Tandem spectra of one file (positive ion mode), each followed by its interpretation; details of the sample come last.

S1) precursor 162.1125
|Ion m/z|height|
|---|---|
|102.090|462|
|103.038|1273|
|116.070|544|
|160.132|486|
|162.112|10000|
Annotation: Composition C7H16NO3+; not identified further. Confidence 1.00. tR 0.5 min.
Annotated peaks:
102.090 = C5H12NO+ (C2H4O2 lost)
103.038 = C4H7O3+ (C3H9N lost)
116.070 = C5H10NO2+ (C2H6O lost)
162.112 = C7H16NO3+ precursor

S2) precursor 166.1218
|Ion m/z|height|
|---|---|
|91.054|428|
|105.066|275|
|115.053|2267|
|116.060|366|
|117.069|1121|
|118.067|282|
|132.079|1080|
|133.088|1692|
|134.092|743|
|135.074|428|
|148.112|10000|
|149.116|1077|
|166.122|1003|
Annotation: Composition C10H16NO+; not identified further. Class: Benzene and substituted derivatives. Confidence 1.00. tR 1.1 min.
Annotated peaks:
91.054 = C7H7+ (C3H9NO lost)
117.069 = C9H9+ (CH7NO lost)
148.112 = C10H14N+ (H2O lost)
166.122 = C10H16NO+ precursor

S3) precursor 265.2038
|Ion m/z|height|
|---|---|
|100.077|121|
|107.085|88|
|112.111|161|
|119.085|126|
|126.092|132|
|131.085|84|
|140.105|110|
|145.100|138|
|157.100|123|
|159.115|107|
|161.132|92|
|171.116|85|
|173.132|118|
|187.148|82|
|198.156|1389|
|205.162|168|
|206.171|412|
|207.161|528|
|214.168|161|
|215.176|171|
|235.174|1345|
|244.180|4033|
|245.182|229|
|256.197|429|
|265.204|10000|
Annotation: No annotation. tR 3.7 min.

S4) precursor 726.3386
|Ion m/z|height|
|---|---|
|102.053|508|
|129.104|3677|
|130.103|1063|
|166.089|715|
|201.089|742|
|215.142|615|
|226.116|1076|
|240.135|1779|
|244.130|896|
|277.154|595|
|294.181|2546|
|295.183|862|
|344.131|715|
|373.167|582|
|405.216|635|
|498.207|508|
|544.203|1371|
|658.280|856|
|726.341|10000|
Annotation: C39H45FN7O6+ fits the precursor and fragments; [M+H]+ of C39H44FN7O6. Structure not assigned. tR 3.9 min.
Annotated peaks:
129.104 = C6H13N2O+
130.103 = C7H13FN+
166.089 = C6H13FNO3+
226.116 = C5H16N5O5+
544.203 = C29H27FN5O5+
658.280 = C34H37FN7O6+ (C5H8 lost)
726.341 = C39H45FN7O6+ precursor

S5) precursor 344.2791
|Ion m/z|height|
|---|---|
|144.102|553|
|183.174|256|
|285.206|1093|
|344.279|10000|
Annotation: Composition C19H38NO4+; not identified further. Class: Fatty Acyls. Confidence 0.99. tR 6.6 min.
Annotated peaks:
144.102 = C7H14NO2+
183.174 = C12H23O+
285.206 = C16H29O4+ (C3H9N lost)
344.279 = C19H38NO4+ precursor

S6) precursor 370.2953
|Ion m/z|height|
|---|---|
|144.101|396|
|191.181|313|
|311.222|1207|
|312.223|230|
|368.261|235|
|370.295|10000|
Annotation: Composition C21H40NO4+; not identified further. Confidence 0.95. tR 7.0 min.
Annotated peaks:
144.101 = C7H14NO2+
191.181 = C14H23+
311.222 = C18H31O4+ (C3H9N lost)
370.295 = C21H40NO4+ precursor

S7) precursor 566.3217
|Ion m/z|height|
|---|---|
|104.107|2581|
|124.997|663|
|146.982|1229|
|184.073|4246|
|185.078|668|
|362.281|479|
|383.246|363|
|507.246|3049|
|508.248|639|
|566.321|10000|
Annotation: Composition C28H50NNaO7P+; not identified further. Class: Glycerophospholipids. Confidence 1.00. tR 7.4 min.
Annotated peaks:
104.107 = C5H14NO+
507.246 = C25H41NaO7P+ (C3H9N lost)
566.321 = C28H50NNaO7P+ precursor

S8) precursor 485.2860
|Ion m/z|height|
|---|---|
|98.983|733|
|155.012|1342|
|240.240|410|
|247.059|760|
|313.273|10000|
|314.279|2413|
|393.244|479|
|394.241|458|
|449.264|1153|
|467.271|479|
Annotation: Lipid LPG 16:0 (C22H45O9P, [M+H]+); chains and positions are not fixed. Confidence 0.91. tR 7.8 min.
Annotated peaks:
313.273 = C19H37O3+
449.264 = C22H42O7P+ (2 H2O lost)

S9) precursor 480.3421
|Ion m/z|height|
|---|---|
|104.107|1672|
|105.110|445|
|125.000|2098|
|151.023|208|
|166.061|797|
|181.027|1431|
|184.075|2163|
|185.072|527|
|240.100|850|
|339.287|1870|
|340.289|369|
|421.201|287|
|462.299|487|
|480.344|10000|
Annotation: C24H51NO6P+; most likely C24H50NO6P as [M+H]+. No structure assigned. Class: Glycerophospholipids. Confidence 0.97. tR 7.8 min.
Annotated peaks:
104.107 = C5H14NO+
339.287 = C21H39O3+
480.344 = C24H51NO6P+ precursor

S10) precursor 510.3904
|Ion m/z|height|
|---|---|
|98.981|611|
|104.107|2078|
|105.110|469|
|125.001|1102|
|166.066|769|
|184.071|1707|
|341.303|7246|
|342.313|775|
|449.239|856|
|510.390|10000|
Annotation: C26H57NO6P+; most likely C26H56NO6P as [M+H]+. No structure assigned. Class: Glycerophospholipids. Confidence 0.98. tR 8.6 min.
Annotated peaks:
104.107 = C5H14NO+
341.303 = C21H41O3+
510.390 = C26H57NO6P+ precursor

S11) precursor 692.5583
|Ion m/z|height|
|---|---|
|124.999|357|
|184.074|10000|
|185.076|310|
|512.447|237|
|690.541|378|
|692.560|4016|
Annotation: Lipid: PC O-30:0 (C38H78NO7P, [M+H]+). Sum composition; the individual chains are not resolved. tR 10.3 min.

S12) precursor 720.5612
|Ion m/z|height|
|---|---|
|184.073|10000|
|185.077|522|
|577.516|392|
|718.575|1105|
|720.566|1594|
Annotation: Lipid PC 31:0 (C39H78NO8P, [M+H]+); chains and positions are not fixed. Confidence 0.97. tR 10.3 min.

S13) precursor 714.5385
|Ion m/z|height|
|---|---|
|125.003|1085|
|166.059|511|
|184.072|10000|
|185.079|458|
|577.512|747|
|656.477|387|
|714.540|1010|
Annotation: Lipid: PC O-32:3 (C40H76NO7P, [M+H]+). tR 10.5 min.

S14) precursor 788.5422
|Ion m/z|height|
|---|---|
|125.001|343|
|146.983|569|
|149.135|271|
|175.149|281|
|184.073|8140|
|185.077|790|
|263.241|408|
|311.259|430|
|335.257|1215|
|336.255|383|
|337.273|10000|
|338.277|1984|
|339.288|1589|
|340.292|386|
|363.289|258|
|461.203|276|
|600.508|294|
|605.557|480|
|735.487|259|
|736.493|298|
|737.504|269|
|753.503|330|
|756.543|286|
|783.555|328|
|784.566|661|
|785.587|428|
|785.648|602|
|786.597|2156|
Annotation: Composition C42H79NO10P+; not identified further. Class: Glycerophospholipids. Confidence 0.98. tR 11.6 min.
Annotated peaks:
311.259 = C19H35O3+
335.257 = C21H35O3+
337.273 = C21H37O3+
339.288 = C21H39O3+

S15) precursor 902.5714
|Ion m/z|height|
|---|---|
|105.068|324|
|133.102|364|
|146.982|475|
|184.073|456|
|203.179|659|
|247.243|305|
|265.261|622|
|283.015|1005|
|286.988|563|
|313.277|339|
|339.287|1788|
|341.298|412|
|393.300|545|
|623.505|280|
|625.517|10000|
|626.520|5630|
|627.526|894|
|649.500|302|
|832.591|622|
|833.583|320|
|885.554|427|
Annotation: C47H85NO13P+; most likely C47H81O13P as [M+NH4]+. No structure assigned. Class: Glycerophospholipids. Confidence 0.95. tR 11.7 min.
Annotated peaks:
203.179 = C15H23+
283.015 = C15H8O4P+
339.287 = C21H39O3+
393.300 = C24H41O4+
885.554 = C47H82O13P+ (NH3 lost)

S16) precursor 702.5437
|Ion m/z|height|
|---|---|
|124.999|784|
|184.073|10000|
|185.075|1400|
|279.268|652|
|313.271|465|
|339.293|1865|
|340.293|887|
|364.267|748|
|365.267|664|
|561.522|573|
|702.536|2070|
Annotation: Composition C39H77NO7P+; not identified further. Class: Glycerophospholipids. Confidence 0.96. tR 11.7 min.
Annotated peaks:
279.268 = C19H35O+
313.271 = C19H37O3+
365.267 = C22H37O4+
561.522 = C37H69O3+
702.536 = C39H77NO7P+ precursor

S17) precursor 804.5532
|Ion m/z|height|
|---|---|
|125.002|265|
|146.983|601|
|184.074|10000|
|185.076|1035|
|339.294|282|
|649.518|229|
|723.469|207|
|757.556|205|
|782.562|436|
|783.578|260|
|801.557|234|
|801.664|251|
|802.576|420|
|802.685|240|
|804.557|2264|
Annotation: C46H79NO8P+; most likely C46H78NO8P as [M+H]+. No structure assigned. Class: Glycerophospholipids. Confidence 1.00. tR 11.8 min.

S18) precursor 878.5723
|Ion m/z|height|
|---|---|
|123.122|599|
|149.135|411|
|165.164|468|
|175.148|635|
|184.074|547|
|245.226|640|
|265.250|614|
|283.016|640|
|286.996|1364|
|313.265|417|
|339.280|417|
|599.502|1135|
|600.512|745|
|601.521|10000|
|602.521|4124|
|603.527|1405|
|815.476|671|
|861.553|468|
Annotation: phosphatidylinositol; PI 36:3; C45H81O13P; [M+NH4]+. Only the total of carbons and double bonds is known. tR 11.8 min.
Annotated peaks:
165.164 = C12H21+
175.148 = C13H19+
245.226 = C18H29+
283.016 = C15H8O4P+
599.502 = C39H67O4+
601.521 = C39H69O4+
861.553 = C45H82O13P+ (NH3 lost)

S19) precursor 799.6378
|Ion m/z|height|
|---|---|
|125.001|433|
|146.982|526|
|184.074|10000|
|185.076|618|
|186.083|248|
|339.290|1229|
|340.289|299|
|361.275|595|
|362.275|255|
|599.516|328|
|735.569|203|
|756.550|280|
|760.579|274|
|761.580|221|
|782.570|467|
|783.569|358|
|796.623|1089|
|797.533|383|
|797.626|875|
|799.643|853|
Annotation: Unknown. tR 11.8 min.

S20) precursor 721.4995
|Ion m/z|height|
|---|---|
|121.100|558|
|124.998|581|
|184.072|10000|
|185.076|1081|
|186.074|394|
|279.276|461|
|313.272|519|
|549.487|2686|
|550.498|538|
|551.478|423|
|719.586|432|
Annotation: Unknown. tR 12.0 min.

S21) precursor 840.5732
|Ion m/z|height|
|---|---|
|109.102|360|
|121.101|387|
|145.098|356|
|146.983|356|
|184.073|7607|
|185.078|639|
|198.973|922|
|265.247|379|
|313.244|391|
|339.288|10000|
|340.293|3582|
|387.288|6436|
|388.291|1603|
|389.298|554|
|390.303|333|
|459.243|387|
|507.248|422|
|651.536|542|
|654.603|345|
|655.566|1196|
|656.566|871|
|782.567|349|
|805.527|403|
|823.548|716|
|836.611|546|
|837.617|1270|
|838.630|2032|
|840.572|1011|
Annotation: Composition C46H83NO10P+; not identified further. Class: Glycerophospholipids. Confidence 0.90. tR 12.0 min.
Annotated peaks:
339.288 = C21H39O3+
387.288 = C25H39O3+
655.566 = C43H75O4+
823.548 = C46H80O10P+ (NH3 lost)
840.572 = C46H83NO10P+ precursor

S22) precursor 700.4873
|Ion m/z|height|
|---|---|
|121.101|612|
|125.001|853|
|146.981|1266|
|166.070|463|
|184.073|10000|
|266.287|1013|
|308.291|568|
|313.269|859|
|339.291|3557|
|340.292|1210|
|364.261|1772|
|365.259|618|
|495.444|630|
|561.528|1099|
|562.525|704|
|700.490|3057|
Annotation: Composition C36H72NNaO8P+; not identified further. Class: Glycerophospholipids. Another ion of the same compound would help confirm this. Confidence 0.98. tR 12.1 min.
Annotated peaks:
121.101 = C9H13+
166.070 = C5H12NO5+
266.287 = C18H36N+
308.291 = C18H39NNaO+
339.291 = C21H39O3+
700.490 = C36H72NNaO8P+ precursor

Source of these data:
Organism or sample type: Homo sapiens
Acquired on: maXis
Preparation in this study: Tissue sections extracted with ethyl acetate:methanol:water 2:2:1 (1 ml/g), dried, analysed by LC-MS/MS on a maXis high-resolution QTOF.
This injection: material: lung tissue; clinical group: cystic fibrosis; extract: ethyl acetate:methanol:water 2:2:1
Title: Cystic Fibrosis Human lung tissue
